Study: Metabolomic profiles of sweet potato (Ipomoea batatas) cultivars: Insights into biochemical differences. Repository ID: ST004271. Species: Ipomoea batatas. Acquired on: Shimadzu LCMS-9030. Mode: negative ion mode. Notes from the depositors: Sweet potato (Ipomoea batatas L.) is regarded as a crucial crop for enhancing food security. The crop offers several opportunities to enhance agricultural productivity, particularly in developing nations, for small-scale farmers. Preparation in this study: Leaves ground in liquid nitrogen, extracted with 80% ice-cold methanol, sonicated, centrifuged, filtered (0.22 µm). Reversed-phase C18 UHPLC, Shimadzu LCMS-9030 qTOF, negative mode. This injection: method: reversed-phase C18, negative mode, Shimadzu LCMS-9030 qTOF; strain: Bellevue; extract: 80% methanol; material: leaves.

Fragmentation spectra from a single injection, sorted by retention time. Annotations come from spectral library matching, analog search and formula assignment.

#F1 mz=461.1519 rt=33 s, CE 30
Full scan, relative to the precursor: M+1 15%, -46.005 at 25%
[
101.0234[20] "C4H5O3-"
125.0244[25] "C6H5O3-"
129.0192[11] "C5H5O4-"
143.0344[19] "C6H7O4-"
161.0447[28] "C6H9O5-"
179.0553[41] "C6H11O6-"
235.0845[32]
415.1439[100] "C15H27O13- loss of CH2O2"
]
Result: Composition C16H29O15-; not identified further. (p = 1.00)

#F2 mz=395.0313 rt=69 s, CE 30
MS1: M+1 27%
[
108.0207[57] "C6H4O2-•"
153.0186[100] "C7H5O4-"
241.0022[45] "C6H9O8S-"
345.1678[16]
]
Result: Composition C13H15O12S-; not identified further. (p = 0.99)

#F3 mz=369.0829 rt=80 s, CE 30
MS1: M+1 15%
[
101.0255[11]
109.0292[20] "C6H5O2-"
127.0402[12] "C6H7O3-"
135.0453[41] "C8H7O2-"
179.0344[23] "C9H7O4-"
189.0409[10] "C7H9O6-"
193.1486[4]
207.0515[100] "C7H11O7-"
]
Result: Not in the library, but it fragments like Chlorogenic Acid (O=C(C=Cc1ccc(O)c(O)c1)OC1CC(O)(C(=O)O)CC(O)C1O) offset by +15.9949 = +O. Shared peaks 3, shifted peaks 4. Formula C16H18O10, [M-H]-. Most simply an extra oxygen (hydroxylated or oxidized form), position undetermined. The scaffold is a hypothesis.

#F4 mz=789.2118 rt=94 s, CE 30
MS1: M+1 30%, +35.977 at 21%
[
285.0407[62] "C15H9O6-"
491.1435[62]
517.1232[100] "C14H29O20-"
609.1454[75] "C27H29O16-"
627.1552[76] "C27H31O17-"
789.2101[100] "C33H41O22- (precursor)"
]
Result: C33H41O22-; most likely C33H42O22 as [M-H]-. No structure assigned. (p = 0.97)

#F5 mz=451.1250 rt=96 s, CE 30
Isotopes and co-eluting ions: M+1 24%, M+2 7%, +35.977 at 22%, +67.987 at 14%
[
109.0292[6] "C6H5O2-"
125.0223[6]
127.0531[4]
137.0235[9] "C7H5O3-"
151.0418[6]
161.0609[5] "C10H9O2-"
162.0315[5]
164.0106[3]
165.0195[8] "C8H5O4-"
179.0359[7]
187.0391[12] "C11H7O3-"
191.0571[9]
203.0710[23] "C12H11O3-"
205.0504[11] "C11H9O4-"
227.0700[8]
245.0820[46] "C14H13O4-"
289.0726[100] "C15H13O6-"
]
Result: C21H23O11-; most likely C21H24O11 as [M-H]-. No structure assigned. Class: Flavonoids. (p = 0.99).
Structure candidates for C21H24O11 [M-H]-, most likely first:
  Catechin 7-O-glucopyranoside, OCC1OC(Oc2cc(O)c3c(c2)OC(c2ccc(O)c(O)c2)C(O)C3)C(O)C(O)C1O, p=0.42
  Catechin-5-O-glucoside, OCC1OC(Oc2cc(O)cc3c2CC(O)C(c2ccc(O)c(O)c2)O3)C(O)C(O)C1O, p=0.13
  Catechin 4'-O-glucopyranoside, OCC1OC(Oc2ccc(C3Oc4cc(O)cc(O)c4CC3O)cc2O)C(O)C(O)C1O, p=0.05
  Catechin 3'-glucoside, OCC1OC(Oc2cc(C3Oc4cc(O)cc(O)c4CC3O)ccc2O)C(O)C(O)C1O, p=0.04
  OCC1OC(CO)(OC2Cc3c(O)cc(O)cc3OC2c2ccc(O)c(O)c2)C(O)C1O, p=0.03
  other, p=0.33

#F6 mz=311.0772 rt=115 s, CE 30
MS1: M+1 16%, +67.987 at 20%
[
109.0294[6] "C6H5O2-"
111.0438[19]
137.0248[71] "C7H5O3-"
173.0455[100] "C7H9O5-"
191.0573[9]
]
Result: Composition C14H15O8-; not identified further. Class: Organooxygen compounds. (p = 1.00)

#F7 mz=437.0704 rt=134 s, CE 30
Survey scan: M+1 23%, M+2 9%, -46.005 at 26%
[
135.0459[20] "C8H7O2-"
161.0242[18] "C9H5O3-"
179.0349[29] "C9H7O4-"
201.0169[65] "C9H6NaO4-"
207.0494[17] "C5H12NaO7-"
391.0642[100] "C16H16NaO10- loss of CH2O2"
]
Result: Composition C17H18NaO12-; not identified further. Another ion of the same compound would help confirm this. (p = 0.98)

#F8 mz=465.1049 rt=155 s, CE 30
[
125.0250[78] "C6H5O3-"
185.8909[24]
285.0409[100] "C15H9O6-"
303.0524[68]
]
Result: C21H21O12-; most likely C21H22O12 as [M-H]-. No structure assigned. Class: Flavonoids. (p = 0.97)

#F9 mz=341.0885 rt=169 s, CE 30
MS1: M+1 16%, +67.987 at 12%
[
134.0379[5]
135.0026[2]
135.0447[100] "C8H7O2-"
161.0237[5] "C9H5O3-"
179.0350[34] "C9H7O4-"
]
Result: Composition C15H17O9-; not identified further. Class: Organooxygen compounds. (p = 1.00)

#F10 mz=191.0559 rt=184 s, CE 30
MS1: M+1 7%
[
109.0290[100] "C6H5O2- loss of CH6O4"
111.0441[18] "C6H7O2- loss of CH4O4"
127.0404[34] "C6H7O3- loss of CH2O2 + H2O"
191.0574[43] "C7H11O6- (precursor)"
]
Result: Composition C7H11O6-; not identified further. Possibly formed in the source. (p = 0.98)

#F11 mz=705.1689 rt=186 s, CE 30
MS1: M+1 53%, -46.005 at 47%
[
173.0450[55] "C7H9O5-"
177.0196[63] "C9H5O4-"
191.0560[82] "C7H11O6-"
215.0557[66] "C9H11O6-"
351.0734[100] "C16H15O9-"
353.0867[25] "C16H17O9-"
653.7241[7]
]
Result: Composition C32H33O18-; not identified further. Class: Organooxygen compounds. (p = 0.98)

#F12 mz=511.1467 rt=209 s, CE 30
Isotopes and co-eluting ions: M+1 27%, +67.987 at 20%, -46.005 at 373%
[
125.0227[4]
137.0245[15] "C7H5O3-"
139.0403[2]
165.0177[3]
166.0266[4]
217.0877[3]
219.0645[2]
244.0725[5]
259.0976[6] "C15H15O4-"
285.0769[6] "C16H13O5-"
303.0873[100] "C16H15O6-"
303.2004[2]
]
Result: Composition C23H27O13-; not identified further. Class: Flavonoids. (p = 1.00)

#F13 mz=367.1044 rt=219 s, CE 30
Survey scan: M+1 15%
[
134.0363[54] "C8H6O2-•"
149.0606[16] "C9H9O2-"
155.0352[17] "C7H7O4-"
173.0449[100] "C7H9O5-"
191.0564[67] "C7H11O6-"
193.0500[25] "C10H9O4-"
]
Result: Composition C17H19O9-; not identified further. (p = 1.00)

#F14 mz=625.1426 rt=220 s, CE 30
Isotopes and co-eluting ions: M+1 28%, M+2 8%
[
178.9983[4]
271.0247[2]
299.0197[3]
300.0277[100] "C15H8O7-•"
300.1474[2]
301.0358[20] "C15H9O7-"
445.0796[3]
625.1424[60] "C27H29O17- (precursor)"
]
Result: Composition C27H29O17-; not identified further. Class: Flavonoids. (p = 1.00)

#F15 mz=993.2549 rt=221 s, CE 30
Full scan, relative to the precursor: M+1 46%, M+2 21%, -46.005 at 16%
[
625.1425[100] "C27H29O17-"
]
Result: Composition C44H49O26-; not identified further. Class: Flavonoids. (p = 0.99)

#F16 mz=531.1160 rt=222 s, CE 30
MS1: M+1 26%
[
135.0441[5] "C8H7O2-"
179.0350[25] "C9H7O4-"
189.0400[4] "C7H9O6-"
191.0556[3] "C7H11O6-"
207.0512[100] "C7H11O7-"
339.0506[4]
369.0834[8] "C16H17O10-"
]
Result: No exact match. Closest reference: Isochlorogenic acid A, O=C(C=Cc1ccc(O)c(O)c1)OC1CC(O)(C(=O)O)CC(OC(=O)C=Cc2ccc(O)c(O)c2)C1O ([M-H]- 515.1195), shifted by +15.9949 (+O). 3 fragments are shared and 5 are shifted. So [M-H]- of C25H24O13. Reads as an extra oxygen (hydroxylated or oxidized form). Treat the relationship as a lead only.

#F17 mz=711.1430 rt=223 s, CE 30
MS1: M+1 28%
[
178.9979[5]
299.0201[4]
300.0273[80] "C15H8O7-•"
301.0355[19] "C15H9O7-"
445.0793[3]
625.1415[21] "C27H29O17- loss of C3H2O3"
626.1469[4]
667.1522[100] "C29H31O18- loss of CO2"
667.2914[5]
668.0596[3]
]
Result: C30H31O20-; most likely C30H32O20 as [M-H]-. No structure assigned. Class: Flavonoids. (p = 0.98).
Structure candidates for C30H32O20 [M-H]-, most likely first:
  O=C(O)CC(=O)OCC1OC(OC2C(Oc3c(-c4ccc(O)c(O)c4)oc4cc(O)cc(O)c4c3=O)OC(CO)C(O)C2O)C(O)C(O)C1O (in silico), p=0.14
  O=C(O)CC(=O)OCC1OC(Oc2c(-c3ccc(O)c(O)c3)oc3cc(O)cc(O)c3c2=O)C(OC2OC(CO)C(O)C(O)C2O)C(O)C1O (in silico), p=0.07
  other, p=0.79

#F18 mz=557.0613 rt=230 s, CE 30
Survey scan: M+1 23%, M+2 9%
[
108.0202[9]
153.0194[37] "C7H5O4-"
179.0346[27] "C9H7O4-"
241.0041[70]
323.0783[39] "C15H15O8-"
403.0346[100] "C15H15O11S-"
477.1021[9] "C22H21O12- loss of SO3"
513.0726[15] "C21H21O13S- loss of CO2"
515.1226[54]
516.1238[22]
557.0598[32] "C22H21O15S- (precursor)"
]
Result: C22H21O15S-; most likely C22H22O15S as [M-H]-. No structure assigned. (p = 0.97).
Structure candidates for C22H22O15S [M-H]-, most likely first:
  O=C(C=Cc1ccc(O)c(O)c1)OCC1OC(Oc2ccc(C(=O)O)cc2O)C(O)C(OS(=O)(=O)O)C1O (in silico), p=0.10
  other, p=0.90

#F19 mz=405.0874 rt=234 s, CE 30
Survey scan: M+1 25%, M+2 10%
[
138.8406[4]
138.9709[26] "C2H3O5S-"
222.9911[13] "C6H7O7S-"
241.0015[100] "C6H9O8S-"
405.0878[19] "C16H21O10S- (precursor)"
]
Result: C16H21O10S-; most likely C16H22O10S as [M-H]-. No structure assigned. (p = 0.97).
Structure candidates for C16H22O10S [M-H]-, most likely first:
  C=CCc1ccc(OC2OC(COS(=O)(=O)O)C(O)C(O)C2O)c(OC)c1 (in silico), p=0.06
  CC(=O)CCc1ccc(OC2OC(COS(=O)(=O)O)C(O)C(O)C2O)cc1 (in silico), p=0.04
  other, p=0.90

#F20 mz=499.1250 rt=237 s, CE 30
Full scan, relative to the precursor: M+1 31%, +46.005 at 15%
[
135.0456[5] "C8H7O2-"
155.0367[4]
161.0222[7]
163.0397[23] "C9H7O3-"
173.0455[100] "C7H9O5-"
179.0355[21] "C9H7O4-"
191.0560[50] "C7H11O6-"
337.0912[9] "C16H17O8-"
353.0895[5]
]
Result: C25H23O11-; most likely C25H24O11 as [M-H]-. No structure assigned. Class: Organooxygen compounds. (p = 1.00).
Structure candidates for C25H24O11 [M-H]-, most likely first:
  O=C(C=Cc1ccc(O)c(O)c1)OC1CC(O)(C(=O)O)CC(O)C1OC(=O)C=Cc1ccc(O)cc1, p=0.04
  O=C(C=Cc1cccc(O)c1)OC1CC(O)(C(=O)O)CC(O)C1OC(=O)C=Cc1ccc(O)c(O)c1, p=0.04
  O=C(C=Cc1ccc(O)cc1)OC1CC(O)(C(=O)O)CC(O)C1OC(=O)C=Cc1ccc(O)c(O)c1 (in silico), p=0.04
  O=C(C=Cc1ccc(O)cc1)OC1CC(O)(C(=O)O)CC(OC(=O)C=Cc2ccc(O)c(O)c2)C1O, p=0.04
  other, p=0.84

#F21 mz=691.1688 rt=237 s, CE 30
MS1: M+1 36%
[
161.0244[16] "C9H5O3-"
173.0419[10]
179.0347[37] "C9H7O4-"
179.9914[11]
191.0567[20] "C7H11O6-"
335.0774[25] "C16H15O8-"
353.0885[100] "C16H17O9-"
515.1244[23]
529.1352[18] "C26H25O12-"
]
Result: C35H31O15-; most likely C35H32O15 as [M-H]-. No structure assigned. (p = 0.98).
Structure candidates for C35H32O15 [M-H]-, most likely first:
  COc1cc(C=CC(=O)OC2C(OC(=O)C=Cc3ccc(O)c(O)c3)CC(O)(C(=O)O)CC2OC(=O)C=Cc2ccc(O)c(O)c2)ccc1O, p=0.21
  COC(=O)C1(O)CC(OC(=O)C=Cc2ccc(O)c(O)c2)C(OC(=O)C=Cc2ccc(O)c(O)c2)C(OC(=O)C=Cc2ccc(O)c(O)c2)C1, p=0.06
  COc1cc(C=CC(=O)OC2CC(O)(C(=O)O)CC(OC(=O)C=Cc3ccc(O)c(O)c3)C2OC(=O)C=Cc2ccc(O)c(O)c2)ccc1O (in silico), p=0.06
  other, p=0.67

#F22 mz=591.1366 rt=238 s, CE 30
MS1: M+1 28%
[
151.0034[3]
161.0229[3]
284.0335[63] "C15H8O6-•"
285.0406[100] "C15H9O6-"
447.0932[44] "C21H19O11-"
489.1052[50] "C23H21O12-"
489.4872[2]
529.1365[12]
]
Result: C27H28O15, [M-H]-: CC(O)(CC(=O)O)CC(=O)OCC1OC(Oc2c(-c3ccc(O)cc3)oc3cc(O)cc(O)c3c2=O)C(O)C(O)C1O or an isomer (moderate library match). Compound class: Saccharolipids.
